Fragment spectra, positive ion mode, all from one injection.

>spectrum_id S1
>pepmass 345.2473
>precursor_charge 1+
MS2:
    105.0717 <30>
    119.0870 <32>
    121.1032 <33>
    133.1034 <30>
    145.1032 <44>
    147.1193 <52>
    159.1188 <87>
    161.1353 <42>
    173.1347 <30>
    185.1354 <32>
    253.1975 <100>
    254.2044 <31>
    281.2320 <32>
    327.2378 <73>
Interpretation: Composition C22H33O3+; not identified further. Elutes at 272 s.
Possible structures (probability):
Dinorhyocholic acid, CC(C(=O)O)C1CCC2C3C(O)C(O)C4CC(O)CCC4(C)C3CCC12C as [M+H-2H2O]+, p=17%
CC1C(=O)OC2CC3C4CCC5CC6OC6CC5(C)C4CCC3(C)C21 as [M+H]+, p=9%
CC1C(=O)OC2CC3C4CCC5CC(O)C(O)CC5(C)C4CCC3(C)C21 as [M+H-H2O]+, p=7%
CC(C(=O)O)C1CCC2C3CC(=O)C45CC4CCC5(C)C3CCC12C as [M+H]+, p=4%
CC1C(=O)OC2CC3C4CCC5CC(=O)CCC5(C)C4CCC3(C)C21 as [M+H]+, p=4%
not listed, p=59%
Annotated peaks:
253.1975 = C19H25+ (loss of C3H8O3)
185.1354 = C14H17+ (loss of C8H16O3)
173.1347 = C13H17+ (loss of C9H16O3)
159.1188 = C12H15+ (loss of C10H18O3)
147.1193 = C11H15+ (loss of C11H18O3)
145.1032 = C11H13+
133.1034 = C10H13+
121.1032 = C9H13+
119.0870 = C9H11+
105.0717 = C8H9+

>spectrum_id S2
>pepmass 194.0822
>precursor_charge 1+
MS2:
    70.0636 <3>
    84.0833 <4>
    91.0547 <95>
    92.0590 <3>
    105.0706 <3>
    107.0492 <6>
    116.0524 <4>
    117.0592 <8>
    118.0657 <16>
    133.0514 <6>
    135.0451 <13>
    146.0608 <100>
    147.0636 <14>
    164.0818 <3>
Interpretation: Composition C10H12NO3+; not identified further. Elutes at 159 s.
Annotated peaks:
146.0608 = C9H8NO+ (loss of CH4O2)
135.0451 = C8H7O2+ (loss of C2H5NO)
118.0657 = C8H8N+ (loss of C2H4O3)
107.0492 = C7H7O+ (loss of C3H5NO2)
91.0547 = C7H7+ (loss of C3H5NO3)

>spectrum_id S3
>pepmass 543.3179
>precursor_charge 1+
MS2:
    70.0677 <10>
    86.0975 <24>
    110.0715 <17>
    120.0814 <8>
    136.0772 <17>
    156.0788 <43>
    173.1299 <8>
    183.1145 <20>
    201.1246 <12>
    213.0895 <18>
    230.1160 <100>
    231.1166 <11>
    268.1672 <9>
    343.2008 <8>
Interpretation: C24H43N6O8+; most likely C24H42N6O8 as [M+H]+. No structure assigned. Elutes at 181 s.
Annotated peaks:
343.2008 = C15H27N4O5+
268.1672 = C13H22N3O3+
201.1246 = C9H17N2O3+
183.1145 = C9H15N2O2+
173.1299 = C8H17N2O2+
136.0772 = C8H10NO+
120.0814 = C8H10N+
110.0715 = C5H8N3+
86.0975 = C5H12N+

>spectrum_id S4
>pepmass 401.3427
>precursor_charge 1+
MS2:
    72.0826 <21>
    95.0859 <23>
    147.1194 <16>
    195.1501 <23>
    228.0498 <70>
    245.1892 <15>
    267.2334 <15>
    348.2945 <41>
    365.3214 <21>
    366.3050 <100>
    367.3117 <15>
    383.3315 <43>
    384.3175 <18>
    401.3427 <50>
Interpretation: C22H45N2O4+; most likely C22H44N2O4 as [M+H]+. No structure assigned. Elutes at 280 s.
Annotated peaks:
401.3427 = C22H45N2O4+ (precursor)
383.3315 = C22H43N2O3+ (loss of H2O)
366.3050 = C22H40NO3+ (loss of H2O + NH3)
365.3214 = C22H41N2O2+ (loss of 2 H2O)
348.2945 = C22H38NO2+ (loss of 2 H2O + NH3)
267.2334 = C17H31O2+ (loss of C5H14N2O2)
245.1892 = C12H25N2O3+ (loss of C10H20O)
195.1501 = C11H19N2O+
147.1194 = C11H15+
95.0859 = C7H11+
72.0826 = C4H10N+

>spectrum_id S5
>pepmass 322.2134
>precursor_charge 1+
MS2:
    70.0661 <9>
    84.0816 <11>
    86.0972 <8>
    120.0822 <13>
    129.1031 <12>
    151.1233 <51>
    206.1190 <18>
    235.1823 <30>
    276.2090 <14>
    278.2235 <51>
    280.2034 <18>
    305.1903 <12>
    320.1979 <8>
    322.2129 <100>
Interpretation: Ion formula probably C17H28N3O3+. Elutes at 158 s.
Possible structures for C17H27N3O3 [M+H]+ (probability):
CC(=O)NC(CCCCNCCCCc1cccnc1)C(=O)O (in silico), p=16%
not listed, p=84%
Annotated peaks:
322.2129 = C17H28N3O3+ (precursor)
305.1903 = C17H25N2O3+ (loss of NH3)
280.2034 = C15H26N3O2+ (loss of C2H2O)
278.2235 = C16H28N3O+ (loss of CO2)
276.2090 = C16H26N3O+ (loss of CH2O2)
235.1823 = C14H23N2O+ (loss of C3H5NO2)
206.1190 = C12H16NO2+ (loss of C5H12N2O)
151.1233 = C9H15N2+ (loss of C8H13NO3)
129.1031 = C6H13N2O+ (loss of C11H15NO2)
120.0822 = C8H10N+
86.0972 = C5H12N+
84.0816 = C5H10N+
70.0661 = C4H8N+

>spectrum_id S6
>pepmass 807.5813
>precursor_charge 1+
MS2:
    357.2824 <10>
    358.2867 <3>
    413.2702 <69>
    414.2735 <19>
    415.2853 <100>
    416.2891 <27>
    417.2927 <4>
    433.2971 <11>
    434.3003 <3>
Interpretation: Composition C48H80NaO8+; not identified further. Elutes at 367 s.
Annotated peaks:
357.2824 = C24H37O2+

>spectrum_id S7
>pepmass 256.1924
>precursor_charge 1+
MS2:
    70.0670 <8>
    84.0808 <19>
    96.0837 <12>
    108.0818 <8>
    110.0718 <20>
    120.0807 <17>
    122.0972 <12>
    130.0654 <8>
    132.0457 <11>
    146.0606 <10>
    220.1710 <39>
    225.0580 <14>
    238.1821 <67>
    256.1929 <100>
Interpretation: Ion formula probably C14H26NO3+. Elutes at 170 s.
Annotated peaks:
256.1929 = C14H26NO3+ (precursor)
238.1821 = C14H24NO2+ (loss of H2O)
220.1710 = C14H22NO+ (loss of 2 H2O)
130.0654 = C9H8N+ (loss of C5H18O3)
122.0972 = C8H12N+ (loss of C6H14O3)
120.0807 = C8H10N+ (loss of C6H16O3)
108.0818 = C7H10N+ (loss of C7H16O3)
84.0808 = C5H10N+ (loss of C9H16O3)
70.0670 = C4H8N+ (loss of C10H18O3)

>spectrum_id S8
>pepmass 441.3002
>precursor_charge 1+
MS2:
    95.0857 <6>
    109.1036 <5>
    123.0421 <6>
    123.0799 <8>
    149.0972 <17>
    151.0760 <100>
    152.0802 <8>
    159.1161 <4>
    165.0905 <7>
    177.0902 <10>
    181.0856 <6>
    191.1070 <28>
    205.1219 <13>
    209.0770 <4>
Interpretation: Composition C28H41O4+; not identified further. Elutes at 466 s.
Possible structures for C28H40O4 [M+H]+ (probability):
13'-carboxy-gamma-tocotrienol, CC(=CCCC(C)=CCCC1(C)CCc2cc(O)c(C)c(C)c2O1)CCC=C(C)C(=O)O, p=32%
CC(=CCCC(C)=CCCC1(C)CCc2c(C)c(O)cc(C)c2O1)CCC=C(C)C(=O)O, p=5%
not listed, p=63%
Annotated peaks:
205.1219 = C13H17O2+
191.1070 = C12H15O2+
181.0856 = C10H13O3+
177.0902 = C11H13O2+
165.0905 = C10H13O2+
159.1161 = C12H15+
151.0760 = C9H11O2+
149.0972 = C10H13O+
123.0799 = C8H11O+
109.1036 = C8H13+
95.0857 = C7H11+

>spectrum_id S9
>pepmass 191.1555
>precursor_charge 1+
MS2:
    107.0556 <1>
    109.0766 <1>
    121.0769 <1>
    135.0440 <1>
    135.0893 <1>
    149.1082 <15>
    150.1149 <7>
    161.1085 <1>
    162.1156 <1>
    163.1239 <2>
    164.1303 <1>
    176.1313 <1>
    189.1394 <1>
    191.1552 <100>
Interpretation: Composition C12H19N2+; not identified further. Elutes at 164 s.
Annotated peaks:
191.1552 = C12H19N2+ (precursor)
163.1239 = C10H15N2+ (loss of C2H4)
161.1085 = C10H13N2+ (loss of C2H6)
149.1082 = C9H13N2+ (loss of C3H6)
121.0769 = C7H9N2+ (loss of C5H10)
109.0766 = C6H9N2+ (loss of C6H10)

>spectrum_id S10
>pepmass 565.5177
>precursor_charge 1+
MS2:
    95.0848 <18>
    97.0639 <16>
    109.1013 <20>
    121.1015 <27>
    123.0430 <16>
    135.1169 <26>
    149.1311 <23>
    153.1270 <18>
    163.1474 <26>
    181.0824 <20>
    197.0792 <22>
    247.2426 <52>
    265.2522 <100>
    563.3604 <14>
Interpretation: Composition C36H69O4+; not identified further. Elutes at 508 s.
Annotated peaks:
265.2522 = C18H33O+
247.2426 = C18H31+
163.1474 = C12H19+
153.1270 = C10H17O+
135.1169 = C10H15+
123.0430 = C7H7O2+
121.1015 = C9H13+
109.1013 = C8H13+
97.0639 = C6H9O+
95.0848 = C7H11+

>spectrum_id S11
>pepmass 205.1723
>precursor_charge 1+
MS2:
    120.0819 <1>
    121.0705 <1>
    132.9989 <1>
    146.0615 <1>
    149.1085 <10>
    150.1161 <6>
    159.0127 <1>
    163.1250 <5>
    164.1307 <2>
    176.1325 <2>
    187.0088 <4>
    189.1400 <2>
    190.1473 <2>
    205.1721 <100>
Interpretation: Composition C13H21N2+; not identified further. Elutes at 187 s.
Annotated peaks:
205.1721 = C13H21N2+ (precursor)
189.1400 = C12H17N2+ (loss of CH4)
163.1250 = C10H15N2+ (loss of C3H6)
149.1085 = C9H13N2+ (loss of C4H8)
120.0819 = C8H10N+ (loss of C5H11N)

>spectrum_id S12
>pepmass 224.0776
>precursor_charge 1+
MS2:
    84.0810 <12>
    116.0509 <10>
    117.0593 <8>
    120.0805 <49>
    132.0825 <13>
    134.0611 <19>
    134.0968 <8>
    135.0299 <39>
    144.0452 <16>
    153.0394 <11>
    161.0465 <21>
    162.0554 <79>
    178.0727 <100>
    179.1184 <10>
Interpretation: C8H10N5O3+; most likely C8H9N5O3 as [M+H]+. No structure assigned. Elutes at 39 s.
Possible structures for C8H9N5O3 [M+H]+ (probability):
2-[(6-oxo-1,7-dihydropurin-2-yl)amino]propanoic acid, CC(Nc1nc2nc[nH]c2c(=O)[nH]1)C(=O)O, p=47%
2-(2-amino-6-oxo-1H-purin-7-yl)propanoic acid, CC(C(=O)O)n1cnc2nc(N)[nH]c(=O)c21, p=4%
not listed, p=49%
Annotated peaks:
178.0727 = C7H8N5O+ (loss of CH2O2)
161.0465 = C7H5N4O+ (loss of CH5NO2)
135.0299 = C5H3N4O+ (loss of C3H7NO2)
84.0810 = C5H10N+ (loss of C3N4O3)

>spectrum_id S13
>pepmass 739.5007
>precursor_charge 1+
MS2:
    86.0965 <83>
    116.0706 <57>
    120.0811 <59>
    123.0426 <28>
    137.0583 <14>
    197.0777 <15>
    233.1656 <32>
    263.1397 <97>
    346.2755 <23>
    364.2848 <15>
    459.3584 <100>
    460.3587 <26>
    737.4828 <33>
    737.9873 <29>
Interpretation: C42H67N4O7+; most likely C42H66N4O7 as [M+H]+. No structure assigned. Elutes at 469 s.
Annotated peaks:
263.1397 = C14H19N2O3+
233.1656 = C14H21N2O+
197.0777 = C5H13N2O6+
120.0811 = C8H10N+
116.0706 = C5H10NO2+
86.0965 = C5H12N+

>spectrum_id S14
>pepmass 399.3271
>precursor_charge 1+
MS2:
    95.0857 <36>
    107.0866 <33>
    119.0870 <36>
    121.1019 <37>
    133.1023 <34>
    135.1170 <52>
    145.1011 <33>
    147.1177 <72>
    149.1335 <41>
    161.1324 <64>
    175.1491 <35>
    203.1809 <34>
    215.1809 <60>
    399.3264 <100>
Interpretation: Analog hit: 5beta-Cholestane-3alpha,7alpha,26-triol | CC(CO)CCCC(C)C1CCC2C3C(O)CC4CC(O)CCC4(C)C3CCC12C | [M+H-2H2O]+ | delta +13.9793 | +O -H2. That gives C27H43O2+. Probably CH2 oxidized to a carbonyl; the site is not known. The scaffold is a hypothesis. Elutes at 415 s.
Annotated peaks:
399.3264 = C27H43O2+ (precursor)
215.1809 = C16H23+ (loss of C11H20O2)
203.1809 = C15H23+ (loss of C12H20O2)
175.1491 = C13H19+
161.1324 = C12H17+
149.1335 = C11H17+
147.1177 = C11H15+
145.1011 = C11H13+
135.1170 = C10H15+
133.1023 = C10H13+
121.1019 = C9H13+
119.0870 = C9H11+
107.0866 = C8H11+
95.0857 = C7H11+

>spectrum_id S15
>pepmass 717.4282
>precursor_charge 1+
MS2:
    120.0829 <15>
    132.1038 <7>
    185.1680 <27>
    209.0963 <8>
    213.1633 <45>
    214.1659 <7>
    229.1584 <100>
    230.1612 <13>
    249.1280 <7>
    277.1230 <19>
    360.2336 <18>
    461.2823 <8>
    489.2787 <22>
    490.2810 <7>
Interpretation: C36H57N6O9+; most likely C36H56N6O9 as [M+H]+. No structure assigned. Elutes at 249 s.
Annotated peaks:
249.1280 = C18H17O+
209.0963 = C15H13O+
132.1038 = C6H14NO2+
120.0829 = C8H10N+

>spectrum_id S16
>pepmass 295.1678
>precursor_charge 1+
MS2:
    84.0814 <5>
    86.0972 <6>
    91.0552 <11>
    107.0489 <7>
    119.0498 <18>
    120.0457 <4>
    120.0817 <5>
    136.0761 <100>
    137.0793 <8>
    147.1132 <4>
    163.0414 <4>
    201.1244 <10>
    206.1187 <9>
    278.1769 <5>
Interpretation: Formula C15H22N2O4, ion [M+H]+. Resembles H-Tyr-Ile-OH (CCC(C)C(NC(=O)C(N)Cc1ccc(O)cc1)C(=O)O) but not peak for peak; possibly an isomer. Alternative with the same formula: H-Tyr-Leu-OH (CC(C)CC(NC(=O)C(N)Cc1ccc(O)cc1)C(=O)O). Elutes at 160 s.
Annotated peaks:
147.1132 = C6H15N2O2+ (loss of C9H8O2)
136.0761 = C8H10NO+ (loss of C7H13NO3)
120.0817 = C8H10N+ (loss of C7H13NO4)
120.0457 = C7H6NO+ (loss of C8H17NO3)
119.0498 = C8H7O+ (loss of C7H16N2O3)
107.0489 = C7H7O+ (loss of C8H16N2O3)
91.0552 = C7H7+
86.0972 = C5H12N+
84.0814 = C5H10N+

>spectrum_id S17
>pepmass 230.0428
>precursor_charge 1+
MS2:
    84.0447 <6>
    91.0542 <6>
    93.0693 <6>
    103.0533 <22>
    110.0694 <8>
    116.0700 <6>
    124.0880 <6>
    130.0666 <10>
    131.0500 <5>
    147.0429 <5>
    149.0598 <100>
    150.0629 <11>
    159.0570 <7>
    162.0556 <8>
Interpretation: C10H9NNaO4+; most likely C10H9NO4 as [M+Na]+. No structure assigned. This ion alone may not settle the call. Elutes at 138 s.
Annotated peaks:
162.0556 = C9H8NO2+ (loss of CHNaO2)
149.0598 = C9H9O2+ (loss of CNNaO2)
131.0500 = C9H7O+ (loss of CH2NNaO3)
93.0693 = C7H9+ (loss of C3NNaO4)
91.0542 = C7H7+ (loss of C3H2NNaO4)
84.0447 = C4H6NO+ (loss of C6H3NaO3)

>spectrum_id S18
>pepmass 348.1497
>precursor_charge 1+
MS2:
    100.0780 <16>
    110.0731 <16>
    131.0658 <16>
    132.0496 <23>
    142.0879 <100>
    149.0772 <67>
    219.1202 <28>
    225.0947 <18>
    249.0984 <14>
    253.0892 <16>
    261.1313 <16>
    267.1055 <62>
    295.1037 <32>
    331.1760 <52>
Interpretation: Composition C18H22NO6+; not identified further. Elutes at 232 s.
Annotated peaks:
267.1055 = C17H15O3+ (loss of CH7NO3)
253.0892 = C16H13O3+ (loss of C2H9NO3)
225.0947 = C15H13O2+ (loss of C3H9NO4)
219.1202 = C17H15+ (loss of CH7NO6)

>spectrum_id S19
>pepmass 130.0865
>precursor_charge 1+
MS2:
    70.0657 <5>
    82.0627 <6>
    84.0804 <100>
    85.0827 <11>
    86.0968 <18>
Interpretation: C6H12NO2+; most likely C6H11NO2 as [M+H]+. No structure assigned. Elutes at 21 s.
Annotated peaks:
86.0968 = C5H12N+ (loss of CO2)
84.0804 = C5H10N+ (loss of CH2O2)
70.0657 = C4H8N+ (loss of C2H4O2)

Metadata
Source: Mus musculus
MS platform: maXis
Preparation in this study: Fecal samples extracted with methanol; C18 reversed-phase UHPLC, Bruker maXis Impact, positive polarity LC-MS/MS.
Material: feces
Extract: methanol
Method: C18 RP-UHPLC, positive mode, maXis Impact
Title: SEED Mouse Fecal
MassIVE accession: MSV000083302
